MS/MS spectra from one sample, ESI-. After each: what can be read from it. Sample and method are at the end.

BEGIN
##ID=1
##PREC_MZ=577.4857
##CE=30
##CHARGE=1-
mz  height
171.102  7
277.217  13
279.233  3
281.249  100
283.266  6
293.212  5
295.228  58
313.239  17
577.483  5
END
Composition C36H65O5-; not identified further. Class: Fatty Acyls. Eluted at 651 s.
Peak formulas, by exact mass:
  171.102: C9H15O3-
  277.217: C18H29O2-
  281.249: C18H33O2-
  293.212: C18H29O3-
  295.228: C18H31O3-
  313.239: C18H33O4-
  577.483: precursor

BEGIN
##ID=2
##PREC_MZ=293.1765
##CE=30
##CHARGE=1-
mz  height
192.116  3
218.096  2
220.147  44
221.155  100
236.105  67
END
Precursor ion composition C17H25O4-; no structure assigned. Eluted at 651 s.
Peak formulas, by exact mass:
  220.147: C14H20O2-•
  221.155: C14H21O2- (C3H4O2 lost)
  236.105: C13H16O4-•

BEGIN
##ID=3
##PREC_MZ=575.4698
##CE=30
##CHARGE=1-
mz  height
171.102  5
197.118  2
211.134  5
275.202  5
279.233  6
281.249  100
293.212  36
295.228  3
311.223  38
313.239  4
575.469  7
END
Ion formula probably C36H63O5-. Class: Fatty Acyls. Eluted at 651 s.
Peak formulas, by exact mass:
  171.102: C9H15O3-
  211.134: C12H19O3-
  275.202: C18H27O2-
  279.233: C18H31O2-
  281.249: C18H33O2-
  293.212: C18H29O3-
  311.223: C18H31O4-
  575.469: precursor

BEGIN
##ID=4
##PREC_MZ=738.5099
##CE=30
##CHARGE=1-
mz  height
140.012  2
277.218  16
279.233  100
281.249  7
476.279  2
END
PE 18:2_18:2, C41H74NO8P, [M-H]-; phosphatidylethanolamine by its class-specific fragments. Eluted at 652 s.
Peak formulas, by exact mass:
  277.218: C18H29O2-
  279.233: C18H31O2-
  281.249: C18H33O2-

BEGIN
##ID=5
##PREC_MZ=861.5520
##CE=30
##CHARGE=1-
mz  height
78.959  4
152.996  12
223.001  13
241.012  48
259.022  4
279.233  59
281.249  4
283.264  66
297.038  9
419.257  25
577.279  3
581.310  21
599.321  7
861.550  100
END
phosphatidylinositol; PI 18:0_18:2; C45H83O13P; [M-H]-. Double-bond positions are not determined. Eluted at 654 s.
Peak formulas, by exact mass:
  78.959: O3P-
  152.996: C3H6O5P-
  223.001: C6H8O7P-
  241.012: C6H10O8P-
  259.022: C6H12O9P-
  279.233: C18H31O2-
  281.249: C18H33O2-
  283.264: C18H35O2-
  297.038: C9H14O9P-
  419.257: C21H40O6P-
  577.279: C27H46O11P-
  581.310: C27H50O11P-
  599.321: C27H52O12P-
  861.550: precursor

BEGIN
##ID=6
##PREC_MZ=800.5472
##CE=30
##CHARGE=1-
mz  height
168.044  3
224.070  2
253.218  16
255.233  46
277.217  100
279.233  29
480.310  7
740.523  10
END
Fragments are those of a phosphatidylcholine. Mass fits PC 34:3, C42H78NO8P, as [M+HCOO]-. Eluted at 654 s.
Peak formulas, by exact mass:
  253.218: C16H29O2-
  255.233: C16H31O2-
  277.217: C18H29O2-
  279.233: C18H31O2-
  480.310: C23H47NO7P-
  740.523: C41H75NO8P- (C2H4O2 lost)

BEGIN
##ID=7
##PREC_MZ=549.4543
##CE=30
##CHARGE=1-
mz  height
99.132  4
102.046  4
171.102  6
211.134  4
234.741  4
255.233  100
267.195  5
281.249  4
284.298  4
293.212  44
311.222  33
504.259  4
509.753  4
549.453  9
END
Composition C34H61O5-; not identified further. Eluted at 655 s.
Peak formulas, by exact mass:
  171.102: C9H15O3-
  211.134: C12H19O3-
  255.233: C16H31O2-
  281.249: C18H33O2-
  293.212: C18H29O3-
  311.222: C18H31O4-
  549.453: precursor

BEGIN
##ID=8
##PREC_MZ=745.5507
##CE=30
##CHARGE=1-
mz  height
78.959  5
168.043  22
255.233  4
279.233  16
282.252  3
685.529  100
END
[M+HCOO]- of SM 34:2;O2, C39H77N2O6P (rule-based lipid annotation). Only the total of carbons and double bonds is known. Eluted at 658 s.
Peak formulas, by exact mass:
  78.959: O3P-
  168.043: C4H11NO4P-
  255.233: C16H31O2-
  279.233: C18H31O2-
  685.529: C38H74N2O6P- (C2H4O2 lost)

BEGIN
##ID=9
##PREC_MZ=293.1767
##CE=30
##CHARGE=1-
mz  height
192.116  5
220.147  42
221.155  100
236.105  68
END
The ion is best explained as C17H25O4-. Eluted at 658 s.
Peak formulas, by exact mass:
  220.147: C14H20O2-•
  221.155: C14H21O2- (C3H4O2 lost)
  236.105: C13H16O4-•

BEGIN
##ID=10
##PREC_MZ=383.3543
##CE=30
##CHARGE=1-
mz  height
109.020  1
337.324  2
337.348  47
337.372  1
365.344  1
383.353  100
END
Composition C24H47O3-; not identified further. Class: Fatty Acyls. Eluted at 658 s.
Peak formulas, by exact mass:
  337.348: C23H45O- (CH2O2 lost)
  383.353: precursor

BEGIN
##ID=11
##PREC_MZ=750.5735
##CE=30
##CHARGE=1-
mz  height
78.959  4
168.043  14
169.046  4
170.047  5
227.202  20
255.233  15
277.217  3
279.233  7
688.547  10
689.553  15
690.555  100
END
Unassigned. Eluted at 659 s.

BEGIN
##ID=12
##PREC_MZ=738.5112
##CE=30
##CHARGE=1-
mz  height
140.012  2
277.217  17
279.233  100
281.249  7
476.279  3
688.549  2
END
Head-group and chain ions give phosphatidylethanolamine: PE 18:2_18:2, C41H74NO8P, [M-H]-. Double-bond positions are not determined. Eluted at 659 s.
Peak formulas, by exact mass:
  277.217: C18H29O2-
  279.233: C18H31O2-
  281.249: C18H33O2-

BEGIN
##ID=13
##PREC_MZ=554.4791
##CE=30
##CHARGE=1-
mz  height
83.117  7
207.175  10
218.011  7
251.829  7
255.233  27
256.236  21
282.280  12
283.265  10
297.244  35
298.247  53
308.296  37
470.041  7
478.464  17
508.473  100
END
Composition C33H64NO5-; not identified further. Class: Sphingolipids. Eluted at 660 s.
Peak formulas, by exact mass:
  207.175: C14H23O-
  255.233: C16H31O2-
  282.280: C18H36NO-
  283.265: C18H35O2-
  297.244: C18H33O3-
  308.296: C20H38NO-
  478.464: C31H60NO2- (C2H4O3 lost)
  508.473: C32H62NO3- (CH2O2 lost)

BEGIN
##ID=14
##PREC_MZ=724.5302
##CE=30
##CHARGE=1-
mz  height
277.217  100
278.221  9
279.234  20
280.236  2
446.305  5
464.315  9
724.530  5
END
[M-H]- of PE O-36:4, C41H76NO7P. Eluted at 660 s.
Peak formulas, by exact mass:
  277.217: C18H29O2-
  279.234: C18H31O2-
  446.305: C23H45NO5P-
  464.315: C23H47NO6P-
  724.530: precursor

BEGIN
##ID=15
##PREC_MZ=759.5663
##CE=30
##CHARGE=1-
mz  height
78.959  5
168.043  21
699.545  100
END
Level 3: SM 35:2;O2 | C40H79N2O6P | [M+HCOO]-. Sum composition; the individual chains are not resolved. Eluted at 660 s.
Peak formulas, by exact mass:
  78.959: O3P-
  168.043: C4H11NO4P-
  699.545: C39H76N2O6P- (C2H4O2 lost)

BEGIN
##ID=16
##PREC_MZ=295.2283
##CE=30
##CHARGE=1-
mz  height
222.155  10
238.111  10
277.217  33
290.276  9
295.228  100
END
Composition C18H31O3-; not identified further. Class: Fatty Acyls. Possibly formed in the source. Eluted at 661 s.
Peak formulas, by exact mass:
  277.217: C18H29O2- (H2O lost)
  295.228: precursor

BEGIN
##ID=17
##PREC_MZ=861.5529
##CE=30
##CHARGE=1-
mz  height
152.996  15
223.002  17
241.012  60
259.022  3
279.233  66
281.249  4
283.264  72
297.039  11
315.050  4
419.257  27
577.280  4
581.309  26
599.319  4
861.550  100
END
PI 18:0_18:2, C45H83O13P, [M-H]-; phosphatidylinositol by its class-specific fragments. Chain lengths come from the fragments; sn-positions and double-bond positions are open. Eluted at 661 s.
Peak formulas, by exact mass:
  152.996: C3H6O5P-
  223.002: C6H8O7P-
  241.012: C6H10O8P-
  259.022: C6H12O9P-
  279.233: C18H31O2-
  281.249: C18H33O2-
  283.264: C18H35O2-
  297.039: C9H14O9P-
  419.257: C21H40O6P-
  577.280: C27H46O11P-
  581.309: C27H50O11P-
  599.319: C27H52O12P-
  861.550: precursor

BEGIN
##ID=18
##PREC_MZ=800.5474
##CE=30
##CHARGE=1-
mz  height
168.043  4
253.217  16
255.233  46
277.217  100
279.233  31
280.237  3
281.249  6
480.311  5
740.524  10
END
Lipid: PC 34:3 (C42H78NO8P, [M+HCOO]-). Eluted at 662 s.
Peak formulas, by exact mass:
  253.217: C16H29O2-
  255.233: C16H31O2-
  277.217: C18H29O2-
  279.233: C18H31O2-
  281.249: C18H33O2-
  480.311: C23H47NO7P-
  740.524: C41H75NO8P- (C2H4O2 lost)

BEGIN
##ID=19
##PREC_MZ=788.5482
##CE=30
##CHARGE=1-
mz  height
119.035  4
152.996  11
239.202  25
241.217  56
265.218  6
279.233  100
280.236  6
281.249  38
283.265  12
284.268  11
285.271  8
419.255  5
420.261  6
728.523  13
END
[M+HCOO]- of PC 33:2, C41H78NO8P (rule-based lipid annotation). Eluted at 662 s.
Peak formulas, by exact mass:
  119.035: C4H7O4-
  152.996: C3H6O5P-
  239.202: C15H27O2-
  241.217: C15H29O2-
  265.218: C17H29O2-
  279.233: C18H31O2-
  281.249: C18H33O2-
  283.265: C18H35O2-
  728.523: C40H75NO8P- (C2H4O2 lost)

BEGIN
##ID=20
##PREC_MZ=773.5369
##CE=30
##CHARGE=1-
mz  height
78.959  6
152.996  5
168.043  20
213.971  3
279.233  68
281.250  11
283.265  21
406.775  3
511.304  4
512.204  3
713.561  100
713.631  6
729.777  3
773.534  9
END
phosphatidylglycerol (or its isomer BMP); PG 36:2; C42H79O10P; [M-H]-. Only the total of carbons and double bonds is known. Eluted at 664 s.
Peak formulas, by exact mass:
  78.959: O3P-
  152.996: C3H6O5P-
  168.043: C8H8O4-•
  279.233: C18H31O2-
  281.250: C18H33O2-
  283.265: C18H35O2-
  773.534: precursor

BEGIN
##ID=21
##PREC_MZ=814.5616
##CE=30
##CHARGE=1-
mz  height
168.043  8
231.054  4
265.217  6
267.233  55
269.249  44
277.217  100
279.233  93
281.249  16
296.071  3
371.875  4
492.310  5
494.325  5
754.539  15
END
Lipid: PC 35:3 (C43H80NO8P, [M+HCOO]-). Eluted at 665 s.
Peak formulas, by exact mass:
  168.043: C4H11NO4P-
  265.217: C17H29O2-
  267.233: C17H31O2-
  269.249: C17H33O2-
  277.217: C18H29O2-
  279.233: C18H31O2-
  281.249: C18H33O2-
  492.310: C24H47NO7P-
  494.325: C24H49NO7P-
  754.539: C42H77NO8P- (C2H4O2 lost)

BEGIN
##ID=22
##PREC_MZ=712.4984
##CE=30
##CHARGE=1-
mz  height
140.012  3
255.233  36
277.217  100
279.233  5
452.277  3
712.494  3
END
Ion C39H71NO8P-, likely [M-H]- of C39H72NO8P; structure open. Class: Glycerophospholipids. Eluted at 665 s.
Peak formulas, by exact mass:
  255.233: C16H31O2-
  277.217: C18H29O2-
  279.233: C18H31O2-
  712.494: precursor

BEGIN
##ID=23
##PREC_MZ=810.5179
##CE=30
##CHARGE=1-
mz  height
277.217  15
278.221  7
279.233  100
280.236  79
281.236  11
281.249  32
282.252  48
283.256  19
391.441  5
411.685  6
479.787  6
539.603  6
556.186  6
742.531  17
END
No annotation. Eluted at 666 s.

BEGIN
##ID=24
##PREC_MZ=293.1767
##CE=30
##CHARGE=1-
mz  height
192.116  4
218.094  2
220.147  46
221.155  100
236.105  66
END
Precursor ion composition C17H25O4-; no structure assigned. Eluted at 666 s.
Peak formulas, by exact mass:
  220.147: C14H20O2-•
  221.155: C14H21O2- (C3H4O2 lost)
  236.105: C13H16O4-•

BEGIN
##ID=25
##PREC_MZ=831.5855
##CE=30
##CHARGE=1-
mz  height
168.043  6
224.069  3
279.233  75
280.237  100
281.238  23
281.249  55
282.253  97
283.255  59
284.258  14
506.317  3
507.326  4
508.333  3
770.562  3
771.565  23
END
Unknown. Eluted at 667 s.

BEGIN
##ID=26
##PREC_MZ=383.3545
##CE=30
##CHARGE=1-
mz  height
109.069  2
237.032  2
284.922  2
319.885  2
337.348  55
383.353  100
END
Composition C24H47O3-; not identified further. Class: Fatty Acyls. Eluted at 668 s.
Peak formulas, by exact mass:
  337.348: C23H45O- (CH2O2 lost)
  383.353: precursor

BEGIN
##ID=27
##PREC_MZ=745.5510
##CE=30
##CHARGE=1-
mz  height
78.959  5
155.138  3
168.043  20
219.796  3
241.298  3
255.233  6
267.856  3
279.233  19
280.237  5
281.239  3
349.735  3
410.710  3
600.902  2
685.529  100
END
[M+HCOO]- of SM 34:2;O2, C39H77N2O6P (rule-based lipid annotation). Sum composition; the individual chains are not resolved. Eluted at 668 s.
Peak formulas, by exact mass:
  78.959: O3P-
  168.043: C4H11NO4P-
  255.233: C16H31O2-
  279.233: C18H31O2-
  685.529: C38H74N2O6P- (C2H4O2 lost)

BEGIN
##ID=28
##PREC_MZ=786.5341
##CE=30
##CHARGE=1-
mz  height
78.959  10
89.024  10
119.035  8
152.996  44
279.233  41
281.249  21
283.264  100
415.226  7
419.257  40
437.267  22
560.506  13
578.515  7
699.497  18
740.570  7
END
phosphatidylserine; PS 36:2; C42H78NO10P; [M-H]-. Eluted at 669 s.
Peak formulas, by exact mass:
  78.959: O3P-
  89.024: C3H5O3-
  119.035: C4H7O4-
  152.996: C3H6O5P-
  279.233: C18H31O2-
  281.249: C18H33O2-
  283.264: C18H35O2-
  415.226: C21H36O6P-
  419.257: C21H40O6P-
  437.267: C21H42O7P-
  560.506: C36H66NO3-
  578.515: C36H68NO4-
  699.497: C39H72O8P- (C3H5NO2 lost)

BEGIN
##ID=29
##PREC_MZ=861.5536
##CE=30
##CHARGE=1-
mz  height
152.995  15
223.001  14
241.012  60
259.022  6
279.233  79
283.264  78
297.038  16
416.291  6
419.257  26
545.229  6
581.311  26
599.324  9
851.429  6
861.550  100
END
[M-H]- of PI 18:0_18:2, C45H83O13P (rule-based lipid annotation). Double-bond positions are not determined. Eluted at 669 s.
Peak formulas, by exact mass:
  152.995: C3H6O5P-
  223.001: C6H8O7P-
  241.012: C6H10O8P-
  259.022: C6H12O9P-
  279.233: C18H31O2-
  283.264: C18H35O2-
  297.038: C9H14O9P-
  581.311: C27H50O11P-
  861.550: precursor

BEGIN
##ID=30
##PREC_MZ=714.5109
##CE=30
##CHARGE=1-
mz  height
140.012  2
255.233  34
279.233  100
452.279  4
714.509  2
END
PE 16:0_18:2, C39H74NO8P, [M-H]-; phosphatidylethanolamine by its class-specific fragments. Double-bond positions are not determined. Eluted at 670 s.
Peak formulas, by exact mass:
  255.233: C16H31O2-
  279.233: C18H31O2-
  714.509: precursor

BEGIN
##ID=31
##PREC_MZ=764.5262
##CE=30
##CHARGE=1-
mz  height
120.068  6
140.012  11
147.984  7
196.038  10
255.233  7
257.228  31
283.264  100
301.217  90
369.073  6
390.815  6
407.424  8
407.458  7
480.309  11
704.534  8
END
phosphatidylethanolamine; PE 18:0_20:5; C43H76NO8P; [M-H]-. Eluted at 671 s.
Peak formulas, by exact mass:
  120.068: C4H10NO3-
  140.012: C2H7NO4P-
  196.038: C5H11NO5P-
  255.233: C16H31O2-
  257.228: C19H29-
  283.264: C18H35O2-
  301.217: C20H29O2-
  407.424: C28H55O-
  480.309: C23H47NO7P-

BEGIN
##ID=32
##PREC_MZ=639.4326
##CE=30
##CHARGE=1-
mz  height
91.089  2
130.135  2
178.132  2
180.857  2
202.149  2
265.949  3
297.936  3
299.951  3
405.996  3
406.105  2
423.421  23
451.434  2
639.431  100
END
Unknown. Eluted at 671 s.

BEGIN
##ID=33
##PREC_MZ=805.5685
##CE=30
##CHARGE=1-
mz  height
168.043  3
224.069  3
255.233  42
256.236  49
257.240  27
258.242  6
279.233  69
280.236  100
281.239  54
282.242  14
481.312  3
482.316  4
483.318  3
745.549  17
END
Unknown. Eluted at 672 s.

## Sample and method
Sample origin: Helicoverpa armigera
Mass spectrometer: Thermo Fusion Tribrid Orbitrap
Sample metadata: method: negative mode; medium: artificial diet; time: mid response (12-24 h); treatment: artificial diet (control); material: whole larvae; sample source: Mid
Title: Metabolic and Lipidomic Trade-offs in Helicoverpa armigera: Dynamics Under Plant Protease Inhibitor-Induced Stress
